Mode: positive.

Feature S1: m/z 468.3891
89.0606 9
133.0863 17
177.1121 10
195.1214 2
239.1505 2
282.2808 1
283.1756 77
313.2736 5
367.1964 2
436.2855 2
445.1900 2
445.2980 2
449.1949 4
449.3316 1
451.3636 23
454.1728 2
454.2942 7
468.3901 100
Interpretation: C24H54NO7+; most likely C24H50O7 as [M+NH4]+. No structure assigned. Class: Organooxygen compounds. (p = 0.97). Observed at 99 s.
Possible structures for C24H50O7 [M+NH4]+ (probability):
  Hexaethylene glycol monododecyl ether, CCCCCCCCCCCCOCCOCCOCCOCCOCCOCCO 0.45
  CCCCCCCCCCC(C)OCCOCCOCCOCCOCCOCCO (in silico) 0.04
  CCCCCCCC(CCCC)OCCOCCOCCOCCOCCOCCO 0.03
  something else 0.48
Annotated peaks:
  468.3901: C24H54NO7+ (precursor)
  451.3636: C24H51O7+ (NH3 lost)
  283.1756: C12H27O7+

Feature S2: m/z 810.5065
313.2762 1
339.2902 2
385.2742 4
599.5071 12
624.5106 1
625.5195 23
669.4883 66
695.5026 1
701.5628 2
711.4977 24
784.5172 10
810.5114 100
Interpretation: [M+H]+ of PE 42:11, C47H72NO8P (rule-based lipid annotation). Observed at 321 s.
Annotated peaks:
  810.5114: C47H73NO8P+ (precursor)
  711.4977: C47H67O5+ (H6NO3P lost)
  669.4883: C45H65O4+
  625.5195: C41H69O4+

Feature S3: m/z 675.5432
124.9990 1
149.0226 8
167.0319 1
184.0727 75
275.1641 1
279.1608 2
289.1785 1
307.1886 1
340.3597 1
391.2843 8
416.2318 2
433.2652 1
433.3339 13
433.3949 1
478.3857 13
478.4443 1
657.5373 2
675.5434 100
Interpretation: Fragments are those of a sphingomyelin. Mass fits SM 32:1;O2, C37H75N2O6P, as [M+H]+. Observed at 305 s.
Annotated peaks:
  675.5434: C37H76N2O6P+ (precursor)
  184.0727: C5H15NO4P+
  149.0226: C8H5O3+

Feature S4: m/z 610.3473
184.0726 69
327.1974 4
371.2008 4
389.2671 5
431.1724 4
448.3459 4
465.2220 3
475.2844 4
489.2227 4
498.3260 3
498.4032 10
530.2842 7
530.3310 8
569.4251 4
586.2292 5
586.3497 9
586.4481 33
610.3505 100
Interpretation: phosphatidylcholine; PC 24:6; C32H52NO8P; [M+H]+. Observed at 81 s.
Annotated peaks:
  610.3505: C32H53NO8P+ (precursor)
  389.2671: C24H37O4+
  371.2008: C19H32O5P+
  327.1974: C21H27O3+
  184.0726: C5H15NO4P+

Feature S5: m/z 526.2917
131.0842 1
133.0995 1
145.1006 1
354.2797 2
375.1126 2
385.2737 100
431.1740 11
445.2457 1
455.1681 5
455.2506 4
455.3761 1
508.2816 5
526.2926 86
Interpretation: Level 3: LPE 22:6 | C27H44NO7P | [M+H]+. Double-bond position and branching are not determined. Observed at 77 s.
Annotated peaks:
  526.2926: C27H45NO7P+ (precursor)
  508.2816: C27H43NO6P+ (H2O lost)
  385.2737: C25H37O3+

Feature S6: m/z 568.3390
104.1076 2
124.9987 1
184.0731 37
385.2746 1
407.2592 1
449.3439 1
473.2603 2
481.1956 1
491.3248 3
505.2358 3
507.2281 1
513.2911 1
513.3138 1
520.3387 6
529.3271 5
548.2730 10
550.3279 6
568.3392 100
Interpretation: Fragments are those of a lysophosphatidylcholine. Mass fits LPC 22:6, C30H50NO7P, as [M+H]+. Double-bond position and branching are not determined. Observed at 76 s.
Annotated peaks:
  568.3392: C30H51NO7P+ (precursor)
  550.3279: C30H49NO6P+ (H2O lost)
  529.3271: C28H50O7P+ (C2HN lost)
  184.0731: C5H15NO4P+
  104.1076: C5H14NO+

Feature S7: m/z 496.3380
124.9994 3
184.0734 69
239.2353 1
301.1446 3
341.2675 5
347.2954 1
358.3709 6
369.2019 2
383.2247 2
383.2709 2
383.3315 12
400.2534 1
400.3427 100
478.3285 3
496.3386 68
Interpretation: The ion is C24H51NO7P+. Class: Glycerophospholipids. (p = 1.00). Observed at 83 s.
Annotated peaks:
  496.3386: C24H51NO7P+ (precursor)
  400.3427: C23H46NO4+ (CH5O3P lost)
  341.2675: C20H37O4+
  184.0734: C5H15NO4P+

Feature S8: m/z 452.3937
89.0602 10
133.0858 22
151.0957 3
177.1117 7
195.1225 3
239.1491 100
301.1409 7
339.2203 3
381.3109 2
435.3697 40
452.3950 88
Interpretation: C24H54NO6+; most likely C24H50O6 as [M+NH4]+. No structure assigned. Class: Organooxygen compounds. (p = 0.98). Observed at 149 s.
Possible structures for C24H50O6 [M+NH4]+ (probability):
  CCCCCCCCCCCCCCOCCOCCOCCOCCOCCO 0.43
  CCCCCCCCCCCCC(C)OCCOCCOCCOCCOCCO (in silico) 0.05
  something else 0.52
Annotated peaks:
  452.3950: C24H54NO6+ (precursor)
  435.3697: C24H51O6+ (NH3 lost)
  239.1491: C10H23O6+

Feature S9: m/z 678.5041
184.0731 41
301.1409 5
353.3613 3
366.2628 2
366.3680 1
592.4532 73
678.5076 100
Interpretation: Fragments are those of a phosphatidylcholine. Mass fits PC 28:0, C36H72NO8P, as [M+H]+. Observed at 310 s.
Annotated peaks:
  678.5076: C36H73NO8P+ (precursor)
  592.4532: C35H63NO4P+ (CH10O4 lost)
  301.1409: C11H26O7P+
  184.0731: C5H15NO4P+

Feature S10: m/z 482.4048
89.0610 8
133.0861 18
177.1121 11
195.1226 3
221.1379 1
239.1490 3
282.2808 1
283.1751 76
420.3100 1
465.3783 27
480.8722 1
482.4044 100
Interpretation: C25H56NO7+; most likely C25H52O7 as [M+NH4]+. No structure assigned. Class: Organooxygen compounds. (p = 0.94). Observed at 122 s.
Possible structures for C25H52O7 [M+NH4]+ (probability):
  CCCCCCCCCCCCCOCCOCCOCCOCCOCCOCCO 0.22
  CCCCCCCCCCCC(C)OCCOCCOCCOCCOCCOCCO (in silico) 0.10
  something else 0.68
Annotated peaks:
  482.4044: C25H56NO7+ (precursor)
  465.3783: C25H53O7+ (NH3 lost)
  283.1751: C12H27O7+
  239.1490: C10H23O6+

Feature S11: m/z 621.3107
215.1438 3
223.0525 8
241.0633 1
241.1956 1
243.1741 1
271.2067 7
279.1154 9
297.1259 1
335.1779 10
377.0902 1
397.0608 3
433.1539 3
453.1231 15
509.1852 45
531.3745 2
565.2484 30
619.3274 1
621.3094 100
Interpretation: C33H51O7P2+; most likely C33H50O7P2 as [M+H]+. No structure assigned. Class: Benzene and substituted derivatives. (p = 0.94). Observed at 276 s.
Possible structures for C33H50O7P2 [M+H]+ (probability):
  CC(C)(C)c1ccc(OP2OCC3(CO2)COP(=O)(Oc2ccc(C(C)(C)C)cc2C(C)(C)C)OC3)c(C(C)(C)C)c1 0.30
  CC(C)(C)c1ccc(OP2(=O)OCC3(CO2)COP(=O)(c2ccc(C(C)(C)C)cc2C(C)(C)C)OC3)c(C(C)(C)C)c1 (in silico) 0.04
  something else 0.66
Annotated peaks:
  621.3094: C33H51O7P2+ (precursor)
  565.2484: C29H43O7P2+ (C4H8 lost)
  509.1852: C25H35O7P2+
  453.1231: C21H27O7P2+
  433.1539: C19H31O7P2+
  397.0608: C17H19O7P2+
  335.1779: C19H28O3P+
  279.1154: C15H20O3P+
  271.2067: C19H27O+
  223.0525: C11H12O3P+
  215.1438: C15H19O+

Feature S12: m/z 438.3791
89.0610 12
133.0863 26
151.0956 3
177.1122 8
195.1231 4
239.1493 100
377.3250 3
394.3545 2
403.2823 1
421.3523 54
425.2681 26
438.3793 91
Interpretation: C23H52NO6+; most likely C23H48O6 as [M+NH4]+. No structure assigned. Class: Organooxygen compounds. (p = 0.97). Observed at 129 s.
Possible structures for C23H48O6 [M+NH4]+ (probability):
  2-[2-[2-[2-(2-tridecoxyethoxy)ethoxy]ethoxy]ethoxy]ethanol, CCCCCCCCCCCCCOCCOCCOCCOCCOCCO 0.20
  CCCCCCCCCCCC(C)OCCOCCOCCOCCOCCO (in silico) 0.08
  CC(C)CC(C)CCCC(C)CCOCCOCCOCCOCCOCCO 0.03
  something else 0.69
Annotated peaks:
  438.3793: C23H52NO6+ (precursor)
  421.3523: C23H49O6+ (NH3 lost)
  239.1493: C10H23O6+
  195.1231: C8H19O5+

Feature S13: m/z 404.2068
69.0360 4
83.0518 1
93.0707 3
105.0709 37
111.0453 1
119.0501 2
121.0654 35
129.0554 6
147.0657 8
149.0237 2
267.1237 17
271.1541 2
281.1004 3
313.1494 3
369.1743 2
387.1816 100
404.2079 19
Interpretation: C22H30NO6+; most likely C22H26O6 as [M+NH4]+. No structure assigned. (p = 0.99). Observed at 34 s.
Possible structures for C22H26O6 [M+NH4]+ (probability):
  Cc1ccc(C2OC3COC(c4ccc(C)cc4)OC3C(C(O)CO)O2)cc1 0.47
  Cc1cccc(C2OC3COC(c4cccc(C)c4)OC3C(C(O)CO)O2)c1 0.06
  Cc1ccccc1C1OC2COC(c3ccccc3C)OC2C(C(O)CO)O1 0.05
  Cc1ccc(C2OCC(C3OC(c4ccc(C)cc4)OC3C(O)CO)O2)cc1 0.04
  something else 0.38
Annotated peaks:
  404.2079: C22H30NO6+ (precursor)
  387.1816: C22H27O6+ (NH3 lost)
  267.1237: C14H19O5+
  147.0657: C6H11O4+
  129.0554: C6H9O3+
  121.0654: C8H9O+
  105.0709: C8H9+

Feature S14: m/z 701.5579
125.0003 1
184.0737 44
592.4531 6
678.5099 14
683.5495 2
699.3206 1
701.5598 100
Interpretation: [M+H]+ of SM 34:2;O2, C39H77N2O6P (rule-based lipid annotation). Observed at 310 s.
Annotated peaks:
  701.5598: C39H78N2O6P+ (precursor)
  184.0737: C5H15NO4P+

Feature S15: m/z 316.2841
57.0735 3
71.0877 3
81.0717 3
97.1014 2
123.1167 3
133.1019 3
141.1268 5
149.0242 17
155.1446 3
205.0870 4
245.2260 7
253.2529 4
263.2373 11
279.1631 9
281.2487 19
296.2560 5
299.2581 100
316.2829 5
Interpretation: The ion is C18H38NO3+. (p = 1.00). Observed at 64 s.
Annotated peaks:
  316.2829: C18H38NO3+ (precursor)
  299.2581: C18H35O3+ (NH3 lost)
  281.2487: C18H33O2+ (H2O + NH3 lost)
  263.2373: C18H31O+ (2 H2O + NH3 lost)
  253.2529: C17H33O+ (CH5NO2 lost)
  245.2260: C18H29+ (H9NO3 lost)
  141.1268: C9H17O+

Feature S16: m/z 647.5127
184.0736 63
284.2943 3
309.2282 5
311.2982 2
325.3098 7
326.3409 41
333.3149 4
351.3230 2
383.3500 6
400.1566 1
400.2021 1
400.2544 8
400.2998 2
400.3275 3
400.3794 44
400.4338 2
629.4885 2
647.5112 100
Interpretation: [M+H]+ of SM 30:1;O2, C35H71N2O6P (rule-based lipid annotation). Observed at 259 s.
Annotated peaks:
  647.5112: C35H72N2O6P+ (precursor)
  400.3794: C24H50NO3+
  333.3149: C23H41O+
  326.3409: C21H44NO+
  325.3098: C21H41O2+
  284.2943: C18H38NO+
  184.0736: C5H15NO4P+

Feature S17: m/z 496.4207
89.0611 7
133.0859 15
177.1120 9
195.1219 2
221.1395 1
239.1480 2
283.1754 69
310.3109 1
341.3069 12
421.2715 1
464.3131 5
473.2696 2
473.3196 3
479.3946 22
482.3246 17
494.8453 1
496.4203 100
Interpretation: C26H58NO7+; most likely C26H54O7 as [M+NH4]+. No structure assigned. Class: Organooxygen compounds. (p = 0.96). Observed at 147 s.
Possible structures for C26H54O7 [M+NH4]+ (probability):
  3,6,9,12,15,18-Hexaoxadotriacontan-1-ol, CCCCCCCCCCCCCCOCCOCCOCCOCCOCCOCCO 0.30
  CCCCCCCCCCCCC(C)OCCOCCOCCOCCOCCOCCO (in silico) 0.07
  something else 0.63
Annotated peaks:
  496.4203: C26H58NO7+ (precursor)
  479.3946: C26H55O7+ (NH3 lost)
  283.1754: C12H27O7+

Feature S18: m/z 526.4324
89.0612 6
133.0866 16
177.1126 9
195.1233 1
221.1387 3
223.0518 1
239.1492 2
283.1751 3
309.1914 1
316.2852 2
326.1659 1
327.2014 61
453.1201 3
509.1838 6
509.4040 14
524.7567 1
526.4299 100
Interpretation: C27H60NO8+; most likely C27H56O8 as [M+NH4]+. No structure assigned. Class: Organooxygen compounds. (p = 0.92). Observed at 119 s.
Annotated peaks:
  526.4299: C27H60NO8+ (precursor)
  509.4040: C27H57O8+ (NH3 lost)
  327.2014: C14H31O8+
  283.1751: C12H27O7+

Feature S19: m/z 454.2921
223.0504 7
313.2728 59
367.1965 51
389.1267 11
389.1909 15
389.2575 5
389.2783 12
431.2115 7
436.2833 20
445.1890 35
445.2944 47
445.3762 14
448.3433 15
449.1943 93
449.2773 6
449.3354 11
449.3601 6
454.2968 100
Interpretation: lysophosphatidylethanolamine; LPE 16:0; C21H44NO7P; [M+H]+. Observed at 99 s.
Annotated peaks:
  454.2968: C21H45NO7P+ (precursor)
  436.2833: C21H43NO6P+ (H2O lost)
  313.2728: C19H37O3+

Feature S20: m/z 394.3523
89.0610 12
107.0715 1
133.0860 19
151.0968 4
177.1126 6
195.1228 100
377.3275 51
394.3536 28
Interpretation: C21H48NO5+; most likely C21H44O5 as [M+NH4]+. No structure assigned. Class: Organooxygen compounds. (p = 0.95). Observed at 128 s.
Possible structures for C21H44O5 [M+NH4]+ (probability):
  2-[2-[2-(2-tridecoxyethoxy)ethoxy]ethoxy]ethanol, CCCCCCCCCCCCCOCCOCCOCCOCCO 0.26
  2-[2-[2-[2-(11-methyldodecoxy)ethoxy]ethoxy]ethoxy]ethanol, CC(C)CCCCCCCCCCOCCOCCOCCOCCO 0.03
  something else 0.71
Annotated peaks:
  394.3536: C21H48NO5+ (precursor)
  377.3275: C21H45O5+ (NH3 lost)
  195.1228: C8H19O5+
  151.0968: C6H15O4+

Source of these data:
Species: Mus musculus
This injection: material: retinal tissue; method: QTOF positive mode; sex: male; time: 1 year old
Title: Metabolomics Workbench ST000681 - GNPS - Retinal tissue knockout to study efflux of cholesterol (AGCA1/G1 double KO - TY and LysM cre)
MassIVE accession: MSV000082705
